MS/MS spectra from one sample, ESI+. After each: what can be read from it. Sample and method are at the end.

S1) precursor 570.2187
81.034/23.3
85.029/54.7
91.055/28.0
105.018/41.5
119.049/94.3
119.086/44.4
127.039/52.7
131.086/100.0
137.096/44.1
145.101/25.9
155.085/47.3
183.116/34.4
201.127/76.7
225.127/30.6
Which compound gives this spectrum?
Ion C26H36NO13+, likely [M+NH4]+ of C26H32O13; structure open. Retention time: 6.1 min.
Fragment ions: 225.127: C16H17O+ | 201.127: C14H17O+ | 183.116: C14H15+ | 155.085: C12H11+ | 145.101: C11H13+ | 137.096: C9H13O+ | 131.086: C10H11+ | 127.039: C6H7O3+ | 119.086: C9H11+ | 119.049: C8H7O+ | 105.018: C3H5O4+ | 91.055: C7H7+ | 85.029: C4H5O2+ | 81.034: C5H5O+

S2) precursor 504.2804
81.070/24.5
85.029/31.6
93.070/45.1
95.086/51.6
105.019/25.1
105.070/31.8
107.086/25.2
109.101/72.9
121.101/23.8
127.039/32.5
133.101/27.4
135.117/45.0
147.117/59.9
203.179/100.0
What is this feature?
Ion C24H42NO10+, likely [M+NH4]+ of C24H38O10; structure open. Likely class: Prenol lipids. Retention time: 6.1 min.
Fragment ions: 203.179: C15H23+ | 147.117: C11H15+ | 135.117: C10H15+ | 133.101: C10H13+ | 127.039: C6H7O3+ | 121.101: C9H13+ | 109.101: C8H13+ | 107.086: C8H11+ | 105.070: C8H9+ | 105.019: C3H5O4+ | 95.086: C7H11+ | 93.070: C7H9+ | 85.029: C4H5O2+ | 81.070: C6H9+

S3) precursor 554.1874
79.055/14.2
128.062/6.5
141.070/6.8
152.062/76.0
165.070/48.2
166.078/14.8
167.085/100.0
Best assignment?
Ion C25H32NO13+, likely [M+NH4]+ of C25H28O13; structure open. This ion alone may not settle the call. Retention time: 6.0 min.
Fragment ions: 167.085: C13H11+ | 166.078: C13H10+• | 165.070: C13H9+ | 152.062: C12H8+• | 141.070: C11H9+ | 79.055: C6H7+

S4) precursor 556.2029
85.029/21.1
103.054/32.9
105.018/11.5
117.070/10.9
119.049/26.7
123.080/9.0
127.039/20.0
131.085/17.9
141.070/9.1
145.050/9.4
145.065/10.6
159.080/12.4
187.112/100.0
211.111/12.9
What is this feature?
Ion C25H34NO13+, likely [M+NH4]+ of C25H30O13; structure open. Retention time: 5.9 min.
Fragment ions: 211.111: C15H15O+ | 187.112: C13H15O+ | 159.080: C11H11O+ | 145.065: C10H9O+ | 145.050: C6H9O4+ | 141.070: C11H9+ | 131.085: C10H11+ | 127.039: C6H7O3+ | 123.080: C8H11O+ | 119.049: C8H7O+ | 117.070: C9H9+ | 105.018: C3H5O4+ | 103.054: C8H7+ | 85.029: C4H5O2+

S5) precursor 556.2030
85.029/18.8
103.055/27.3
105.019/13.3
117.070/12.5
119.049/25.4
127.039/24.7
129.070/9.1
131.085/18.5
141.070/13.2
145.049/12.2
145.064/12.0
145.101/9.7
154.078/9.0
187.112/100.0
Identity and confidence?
Ion C25H34NO13+, likely [M+NH4]+ of C25H30O13; structure open. Retention time: 6.0 min.
Fragment ions: 187.112: C13H15O+ | 145.101: C11H13+ | 145.064: C10H9O+ | 145.049: C6H9O4+ | 141.070: C11H9+ | 131.085: C10H11+ | 129.070: C10H9+ | 127.039: C6H7O3+ | 119.049: C8H7O+ | 117.070: C9H9+ | 105.019: C3H5O4+ | 103.055: C8H7+ | 85.029: C4H5O2+

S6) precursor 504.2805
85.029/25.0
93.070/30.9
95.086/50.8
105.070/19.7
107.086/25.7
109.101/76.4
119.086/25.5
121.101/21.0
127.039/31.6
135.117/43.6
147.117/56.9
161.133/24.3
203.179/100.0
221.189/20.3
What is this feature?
Ion C24H42NO10+, likely [M+NH4]+ of C24H38O10; structure open. Likely class: Prenol lipids. Retention time: 6.1 min.
Fragment ions: 221.189: C15H25O+ | 203.179: C15H23+ | 161.133: C12H17+ | 147.117: C11H15+ | 135.117: C10H15+ | 127.039: C6H7O3+ | 121.101: C9H13+ | 119.086: C9H11+ | 109.101: C8H13+ | 107.086: C8H11+ | 105.070: C8H9+ | 95.086: C7H11+ | 93.070: C7H9+ | 85.029: C4H5O2+

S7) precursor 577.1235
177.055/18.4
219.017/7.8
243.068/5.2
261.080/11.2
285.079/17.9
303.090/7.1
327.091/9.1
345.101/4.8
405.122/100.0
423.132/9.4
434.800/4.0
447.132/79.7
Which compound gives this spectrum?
No annotation. Retention time: 5.9 min.

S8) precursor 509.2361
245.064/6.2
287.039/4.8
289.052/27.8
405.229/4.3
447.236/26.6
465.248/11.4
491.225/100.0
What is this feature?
Ion C24H38NaO10+, likely [M+Na]+ of C24H38O10; structure open. Retention time: 6.1 min.
Fragment ions: 491.225: C24H36NaO9+ loss of H2O | 465.248: C23H38NaO8+ loss of CO2 | 447.236: C23H36NaO7+ loss of CH2O3 | 405.229: C23H33O6+ loss of CH5NaO4 | 289.052: C9H14NaO9+ | 245.064: C8H14NaO7+

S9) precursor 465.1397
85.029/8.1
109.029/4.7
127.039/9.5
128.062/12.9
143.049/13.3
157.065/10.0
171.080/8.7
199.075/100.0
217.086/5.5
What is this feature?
Composition C22H25O11+; not identified further. Retention time: 6.0 min.
Fragment ions: 217.086: C13H13O3+ | 199.075: C13H11O2+ | 171.080: C12H11O+ | 157.065: C11H9O+ | 143.049: C10H7O+ | 128.062: C10H8+• | 127.039: C6H7O3+ | 109.029: C6H5O2+ | 85.029: C4H5O2+

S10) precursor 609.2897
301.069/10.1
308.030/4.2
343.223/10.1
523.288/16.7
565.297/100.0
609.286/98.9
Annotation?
Ion C29H46NaO12+, likely [M+Na]+ of C29H46O12; structure open. Retention time: 6.1 min.
Fragment ions: 609.286: C29H46NaO12+ (precursor) | 565.297: C28H46NaO10+ loss of CO2 | 523.288: C26H44NaO9+ loss of C3H2O3 | 301.069: C14H14NaO6+

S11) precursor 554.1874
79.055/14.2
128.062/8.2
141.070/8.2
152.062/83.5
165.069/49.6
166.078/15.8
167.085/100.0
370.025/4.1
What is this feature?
Tentative composition C25H32NO13+. This ion alone may not settle the call. Retention time: 6.1 min.
Fragment ions: 167.085: C13H11+ | 166.078: C13H10+• | 165.069: C13H9+ | 152.062: C12H8+• | 141.070: C11H9+ | 79.055: C6H7+

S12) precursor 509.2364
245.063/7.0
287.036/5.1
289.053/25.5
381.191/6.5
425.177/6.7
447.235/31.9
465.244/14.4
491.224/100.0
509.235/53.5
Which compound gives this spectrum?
Ion C24H38NaO10+, likely [M+Na]+ of C24H38O10; structure open. Retention time: 6.1 min.
Fragment ions: 509.235: C24H38NaO10+ (precursor) | 491.224: C24H36NaO9+ loss of H2O | 465.244: C23H38NaO8+ loss of CO2 | 447.235: C23H36NaO7+ loss of CH2O3 | 425.177: C19H30NaO9+ loss of C5H8O | 381.191: C20H29O7+ loss of C4H9NaO3 | 289.053: C9H14NaO9+ | 287.036: C9H12NaO9+ | 245.063: C8H14NaO7+

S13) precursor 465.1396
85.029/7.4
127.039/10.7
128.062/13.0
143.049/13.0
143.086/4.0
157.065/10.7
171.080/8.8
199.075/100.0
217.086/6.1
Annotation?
Composition C22H25O11+; not identified further. Retention time: 6.1 min.
Fragment ions: 217.086: C13H13O3+ | 199.075: C13H11O2+ | 171.080: C12H11O+ | 157.065: C11H9O+ | 143.086: C11H11+ | 143.049: C10H7O+ | 128.062: C10H8+• | 127.039: C6H7O3+ | 85.029: C4H5O2+

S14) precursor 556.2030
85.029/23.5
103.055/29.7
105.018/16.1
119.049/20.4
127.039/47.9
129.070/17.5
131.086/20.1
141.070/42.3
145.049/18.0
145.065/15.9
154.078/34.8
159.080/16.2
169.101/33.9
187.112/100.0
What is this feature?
Ion C25H34NO13+, likely [M+NH4]+ of C25H30O13; structure open. Retention time: 6.0 min.
Fragment ions: 187.112: C13H15O+ | 169.101: C13H13+ | 159.080: C11H11O+ | 154.078: C12H10+• | 145.065: C10H9O+ | 145.049: C6H9O4+ | 141.070: C11H9+ | 131.086: C10H11+ | 129.070: C10H9+ | 127.039: C6H7O3+ | 119.049: C8H7O+ | 105.018: C3H5O4+ | 103.055: C8H7+ | 85.029: C4H5O2+

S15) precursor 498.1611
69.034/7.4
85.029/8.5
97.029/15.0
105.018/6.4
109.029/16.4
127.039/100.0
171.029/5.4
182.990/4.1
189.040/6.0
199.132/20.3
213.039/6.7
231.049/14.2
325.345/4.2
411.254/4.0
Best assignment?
Ion C22H28NO12+, likely [M+NH4]+ of C22H24O12; structure open. Retention time: 6.2 min.
Fragment ions: 231.049: C9H11O7+ | 213.039: C9H9O6+ | 199.132: C11H19O3+ | 189.040: C7H9O6+ | 171.029: C7H7O5+ | 127.039: C6H7O3+ | 109.029: C6H5O2+ | 105.018: C3H5O4+ | 97.029: C5H5O2+ | 85.029: C4H5O2+ | 69.034: C4H5O+

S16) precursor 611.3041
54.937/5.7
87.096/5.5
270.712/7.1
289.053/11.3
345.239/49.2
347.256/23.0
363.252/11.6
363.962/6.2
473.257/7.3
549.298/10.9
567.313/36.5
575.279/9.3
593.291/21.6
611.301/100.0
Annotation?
Ion C29H48NaO12+, likely [M+Na]+ of C29H48O12; structure open. Likely class: Prenol lipids. Retention time: 6.0 min.
Fragment ions: 611.301: C29H48NaO12+ (precursor) | 593.291: C29H46NaO11+ loss of H2O | 567.313: C28H48NaO10+ loss of CO2 | 347.256: C20H36NaO3+ | 345.239: C20H34NaO3+ | 289.053: C9H14NaO9+

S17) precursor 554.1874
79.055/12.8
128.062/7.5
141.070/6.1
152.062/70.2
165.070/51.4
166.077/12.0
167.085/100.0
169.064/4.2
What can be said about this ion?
Tentative composition C25H32NO13+. This ion alone may not settle the call. Retention time: 6.0 min.
Fragment ions: 169.064: C12H9O+ | 167.085: C13H11+ | 166.077: C13H10+• | 165.070: C13H9+ | 152.062: C12H8+• | 141.070: C11H9+ | 79.055: C6H7+

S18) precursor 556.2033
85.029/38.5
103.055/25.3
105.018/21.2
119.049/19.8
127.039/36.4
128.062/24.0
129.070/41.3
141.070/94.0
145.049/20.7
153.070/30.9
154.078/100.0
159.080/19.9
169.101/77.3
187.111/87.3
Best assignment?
Ion C25H34NO13+, likely [M+NH4]+ of C25H30O13; structure open. Retention time: 6.0 min.
Fragment ions: 187.111: C13H15O+ | 169.101: C13H13+ | 159.080: C11H11O+ | 154.078: C12H10+• | 153.070: C12H9+ | 145.049: C6H9O4+ | 141.070: C11H9+ | 129.070: C10H9+ | 128.062: C10H8+• | 127.039: C6H7O3+ | 119.049: C8H7O+ | 105.018: C3H5O4+ | 103.055: C8H7+ | 85.029: C4H5O2+

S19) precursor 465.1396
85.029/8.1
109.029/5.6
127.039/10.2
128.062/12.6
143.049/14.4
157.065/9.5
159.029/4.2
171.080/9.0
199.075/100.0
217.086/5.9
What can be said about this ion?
Composition C22H25O11+; not identified further. Retention time: 6.0 min.
Fragment ions: 217.086: C13H13O3+ | 199.075: C13H11O2+ | 171.080: C12H11O+ | 159.029: C6H7O5+ | 157.065: C11H9O+ | 143.049: C10H7O+ | 128.062: C10H8+• | 127.039: C6H7O3+ | 109.029: C6H5O2+ | 85.029: C4H5O2+

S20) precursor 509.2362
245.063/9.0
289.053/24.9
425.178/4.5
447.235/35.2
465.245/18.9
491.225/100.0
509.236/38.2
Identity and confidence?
Ion C24H38NaO10+, likely [M+Na]+ of C24H38O10; structure open. Retention time: 6.1 min.
Fragment ions: 509.236: C24H38NaO10+ (precursor) | 491.225: C24H36NaO9+ loss of H2O | 465.245: C23H38NaO8+ loss of CO2 | 447.235: C23H36NaO7+ loss of CH2O3 | 425.178: C19H30NaO9+ loss of C5H8O | 289.053: C9H14NaO9+ | 245.063: C8H14NaO7+

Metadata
Organism or sample type: Matricaria chamomilla var. recutita
Instrument: Orbitrap Fusion
This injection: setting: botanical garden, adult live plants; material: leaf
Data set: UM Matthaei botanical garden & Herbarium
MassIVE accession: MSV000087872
